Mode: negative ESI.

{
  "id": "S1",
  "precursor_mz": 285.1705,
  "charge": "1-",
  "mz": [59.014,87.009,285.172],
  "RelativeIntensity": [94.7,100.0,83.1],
  "ann": ["C2H3O2-","C3H3O3-","C15H25O5- (precursor)"]
}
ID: Composition C15H25O5-; not identified further. Eluted at 167 s. Energy setting: 30.

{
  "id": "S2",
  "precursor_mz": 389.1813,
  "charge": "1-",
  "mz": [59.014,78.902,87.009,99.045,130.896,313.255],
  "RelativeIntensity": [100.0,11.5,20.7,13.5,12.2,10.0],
  "ann": ["C2H3O2-","","C3H3O3-","C5H7O2-","",""]
}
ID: Composition C18H29O9-; not identified further. Eluted at 168 s. Energy setting: 30.

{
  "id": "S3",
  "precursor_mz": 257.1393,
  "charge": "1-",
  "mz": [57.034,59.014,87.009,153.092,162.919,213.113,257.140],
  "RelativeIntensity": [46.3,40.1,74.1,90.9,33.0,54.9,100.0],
  "ann": ["C3H5O-","C2H3O2-","C3H3O3-","C9H13O2-","","C11H17O4-","C13H21O5- (precursor)"]
}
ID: Composition C13H21O5-; not identified further. Eluted at 168 s. Energy setting: 30.

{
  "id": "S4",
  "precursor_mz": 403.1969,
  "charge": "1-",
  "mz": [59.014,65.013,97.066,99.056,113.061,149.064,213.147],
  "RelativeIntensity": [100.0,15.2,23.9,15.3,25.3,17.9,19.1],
  "ann": ["C2H3O2-","","C6H9O-","","C6H9O2-","",""]
}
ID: Composition C19H31O9-; not identified further. Eluted at 169 s. Energy setting: 30.

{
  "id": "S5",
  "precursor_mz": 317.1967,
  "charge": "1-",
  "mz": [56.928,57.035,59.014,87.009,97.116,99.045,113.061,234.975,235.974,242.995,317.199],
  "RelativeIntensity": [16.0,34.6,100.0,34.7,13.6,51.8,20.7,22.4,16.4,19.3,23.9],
  "ann": ["","C3H5O-","C2H3O2-","C3H3O3-","","C5H7O2-","C6H9O2-","","","","C16H29O6- (precursor)"]
}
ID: Composition C16H29O6-; not identified further. Eluted at 169 s. Energy setting: 30.

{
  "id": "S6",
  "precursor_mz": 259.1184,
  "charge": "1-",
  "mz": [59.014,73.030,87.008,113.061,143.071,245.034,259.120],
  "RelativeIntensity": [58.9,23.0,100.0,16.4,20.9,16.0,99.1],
  "ann": ["C2H3O2-","C3H5O2-","C3H3O3-","C6H9O2-","C7H11O3-","","C12H19O6- (precursor)"]
}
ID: Composition C12H19O6-; not identified further. Eluted at 169 s. Energy setting: 30.

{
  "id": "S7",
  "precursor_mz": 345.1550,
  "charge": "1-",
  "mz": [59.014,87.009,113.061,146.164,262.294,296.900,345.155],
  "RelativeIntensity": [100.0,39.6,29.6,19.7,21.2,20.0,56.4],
  "ann": ["C2H3O2-","C3H3O3-","C6H9O2-","","","","C16H25O8- (precursor)"]
}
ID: Composition C16H25O8-; not identified further. Eluted at 169 s. Energy setting: 30.

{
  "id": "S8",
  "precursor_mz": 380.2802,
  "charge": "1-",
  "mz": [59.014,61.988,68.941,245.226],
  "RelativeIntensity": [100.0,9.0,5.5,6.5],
  "ann": ["C2H3O2-","","",""]
}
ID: Composition C22H38NO4-; not identified further. Eluted at 169 s. Energy setting: 30.

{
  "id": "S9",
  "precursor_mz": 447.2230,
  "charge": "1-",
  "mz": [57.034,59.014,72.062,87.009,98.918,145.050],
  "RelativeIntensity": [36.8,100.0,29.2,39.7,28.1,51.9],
  "ann": ["C3H5O-","C2H3O2-","","C3H3O3-","","C6H9O4-"]
}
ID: Composition C21H35O10-; not identified further. Eluted at 170 s. Energy setting: 30.

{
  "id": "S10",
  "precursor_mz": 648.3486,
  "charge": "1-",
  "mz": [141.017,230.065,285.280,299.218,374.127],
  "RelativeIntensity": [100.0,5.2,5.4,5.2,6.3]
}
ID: Unassigned. Eluted at 170 s. Energy setting: 30.

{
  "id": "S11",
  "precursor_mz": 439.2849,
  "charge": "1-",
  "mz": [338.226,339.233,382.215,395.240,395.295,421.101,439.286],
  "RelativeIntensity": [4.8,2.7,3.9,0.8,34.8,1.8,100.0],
  "ann": ["C23H30O2-•","C23H31O2-","C24H30O4-•","","C27H39O2-","","C28H39O4- (precursor)"]
}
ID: Ion C28H39O4-, likely [M-H]- of C28H40O4; structure open. Eluted at 171 s. Energy setting: 30.

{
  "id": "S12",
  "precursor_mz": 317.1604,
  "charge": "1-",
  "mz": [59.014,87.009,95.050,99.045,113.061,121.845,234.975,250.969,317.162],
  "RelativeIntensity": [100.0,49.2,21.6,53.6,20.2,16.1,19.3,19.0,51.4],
  "ann": ["C2H3O2-","C3H3O3-","C6H7O-","C5H7O2-","C6H9O2-","","","","C15H25O7- (precursor)"]
}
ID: Best ion formula, uncertain: C15H25O7-. Eluted at 171 s. Energy setting: 30.

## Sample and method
MS platform: Thermo Orbitrap ID-X Tribrid
Run type: pooled QC
Method: negative mode lipidomics, C18
Sample: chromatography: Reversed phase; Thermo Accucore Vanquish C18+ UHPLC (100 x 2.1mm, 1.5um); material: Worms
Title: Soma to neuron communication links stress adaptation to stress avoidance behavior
